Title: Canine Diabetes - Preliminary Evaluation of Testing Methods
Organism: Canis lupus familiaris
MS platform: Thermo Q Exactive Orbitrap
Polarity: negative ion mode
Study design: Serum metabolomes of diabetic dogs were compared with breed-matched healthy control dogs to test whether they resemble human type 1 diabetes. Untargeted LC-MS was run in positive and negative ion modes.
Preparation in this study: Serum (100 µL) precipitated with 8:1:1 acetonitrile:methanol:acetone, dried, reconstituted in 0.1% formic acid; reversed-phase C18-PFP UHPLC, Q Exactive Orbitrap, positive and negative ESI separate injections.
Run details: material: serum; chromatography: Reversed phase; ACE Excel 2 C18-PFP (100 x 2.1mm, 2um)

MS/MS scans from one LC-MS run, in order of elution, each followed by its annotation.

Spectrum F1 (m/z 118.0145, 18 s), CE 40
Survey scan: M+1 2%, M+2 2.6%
strong (>30%): 60.9925 [CHO3-] 72.0084 [C2H2NO2-] 72.9926 [C2HO3-] 74.0243 [C2H4NO2-] 75.0084 [C2H3O3-]
medium (5-30%): 118.0149 [precursor]
Annotation: Composition C3H4NO4-; not identified further. Estimated probability 1.00.

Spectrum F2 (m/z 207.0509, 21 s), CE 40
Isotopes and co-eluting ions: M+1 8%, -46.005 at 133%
strong (>30%): 59.0132 [C2H3O2-] 73.0289 [C3H5O2-] 161.0462 [C6H9O5-]
medium (5-30%): 87.8836 92.0866 118.9931 126.9247 127.8704 195.7809
Annotation: Composition C7H11O7-; not identified further. Estimated probability 1.00.

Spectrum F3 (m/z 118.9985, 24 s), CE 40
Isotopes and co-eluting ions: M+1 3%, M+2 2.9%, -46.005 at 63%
strong (>30%): 72.9927 [C2HO3-] 75.0082 [C2H3O3-]
medium (5-30%): 100.9881 [C3HO4-] 118.9990 [precursor]
weak (<5%): 53.0369 61.9878 72.0088 74.0242 83.0737
Annotation: Composition C3H3O5-; not identified further. Estimated probability 1.00.

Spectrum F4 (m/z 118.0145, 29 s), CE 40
strong (>30%): 60.9924 [CHO3-] 72.0085 [C2H2NO2-] 72.9926 [C2HO3-] 74.0242 [C2H4NO2-] 75.0083 [C2H3O3-]
medium (5-30%): 92.0816
Annotation: Composition C3H4NO4-; not identified further. Estimated probability 1.00.

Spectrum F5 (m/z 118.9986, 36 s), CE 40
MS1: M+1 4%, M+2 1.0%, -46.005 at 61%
strong (>30%): 72.9926 [C2HO3-] 75.0083 [C2H3O3-]
medium (5-30%): 92.0857 118.9990 [precursor]
weak (<5%): 53.9027 72.0086 91.9358 100.9878 [C3HO4-]
Annotation: Composition C3H3O5-; not identified further. Estimated probability 1.00.

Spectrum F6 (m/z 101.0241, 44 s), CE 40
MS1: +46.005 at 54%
strong (>30%): 55.0183 [C3H3O-] 59.0130 [C2H3O2-] 71.0132 [C3H3O2-] 72.9928 [C2HO3-] 73.0290 [C3H5O2-]
medium (5-30%): 83.0135 [C4H3O2-] 92.0853 101.0243 [precursor]
Annotation: Composition C4H5O3-; not identified further. Estimated probability 0.97.

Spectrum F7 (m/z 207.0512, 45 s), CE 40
strong (>30%): 59.0132 [C2H3O2-] 71.0133 [C3H3O2-] 72.9925 [C2HO3-] 73.0289 [C3H5O2-] 83.0136 [C4H3O2-] 101.0243 [C4H5O3-]
medium (5-30%): 55.0182 [C3H3O-] 75.0083 [C2H3O3-] 78.9183 80.9166 85.0291 [C4H5O2-] 87.0084 [C3H3O3-] 89.0241 [C3H5O3-] 99.0088 [C4H3O3-] 103.0037 [C3H3O4-] 113.0247 [C5H5O3-] 161.0455 [C6H9O5-] 163.0251 [C5H7O6-]
weak (<5%): 66.9962 127.0039 [C5H3O4-] 131.0342 [C5H7O4-] 135.0300 [C4H7O5-]
Annotation: Composition C7H11O7-; not identified further. Estimated probability 1.00.

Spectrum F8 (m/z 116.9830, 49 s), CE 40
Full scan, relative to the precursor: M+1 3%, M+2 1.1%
strong (>30%): 60.9924 [CHO3-] 116.9830 [precursor]
medium (5-30%): 56.0072 59.0131 71.0133 73.0287 74.0245
Annotation: C3HO5-; most likely C3H2O5 as [M-H]-. No structure assigned. Estimated probability 0.98.
Chance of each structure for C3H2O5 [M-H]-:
- O=C1OC(=O)C(O)O1 (in silico), p=15%
- carboxy 2-oxoacetate, O=CC(=O)OC(=O)O, p=12%
- none of these, p=73%

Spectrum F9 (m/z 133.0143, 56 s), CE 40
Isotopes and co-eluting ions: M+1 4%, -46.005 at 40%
strong (>30%): 71.0134 [C3H3O2-] 89.0240 [C3H5O3-]
medium (5-30%): 59.0132 [C2H3O2-] 61.0095 70.0293 87.0084 [C3H3O3-] 91.0588 96.9696 102.0197 133.0141 [precursor]
weak (<5%): 58.0292 72.0086 72.9925 74.0243 77.1068 78.9588 84.0087 92.0827 115.0038 [C4H3O4-]
Annotation: Composition C4H5O5-; not identified further. Estimated probability 1.00.

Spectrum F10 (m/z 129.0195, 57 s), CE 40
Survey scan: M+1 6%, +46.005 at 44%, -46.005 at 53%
strong (>30%): 57.0339 [C3H5O-] 88.9876 [C2HO4-] 110.9702
medium (5-30%): 59.0132 [C2H3O2-] 60.9926 [CHO3-] 67.0185 [C4H3O-] 72.9928 [C2HO3-] 80.0566 85.0293 [C4H5O2-] 88.0401 103.0036 [C3H3O4-] 129.0198 [precursor]
Annotation: Composition C5H5O4-; not identified further. Estimated probability 0.99.

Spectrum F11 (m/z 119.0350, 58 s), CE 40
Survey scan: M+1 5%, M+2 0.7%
strong (>30%): 72.9927 [C2HO3-] 75.0082 [C2H3O3-] 119.0349 [precursor]
medium (5-30%): 59.0133 [C2H3O2-] 73.0289 [C3H5O2-]
weak (<5%): 55.0182 [C3H3O-] 56.9975 57.0340 71.0133 [C3H3O2-] 92.0816 92.0865 95.9523 96.1331 101.0243 [C4H5O3-] 117.0199
Annotation: Composition C4H7O4-; not identified further. Estimated probability 1.00.

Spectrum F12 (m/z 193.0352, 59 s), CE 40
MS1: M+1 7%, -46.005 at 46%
strong (>30%): 59.0132 [C2H3O2-] 71.0132 [C3H3O2-] 75.0083 [C2H3O3-] 92.0827
medium (5-30%): 80.9122 147.0300 [C5H7O5-] 180.0066
Annotation: Composition C6H9O7-; not identified further. Estimated probability 0.99.
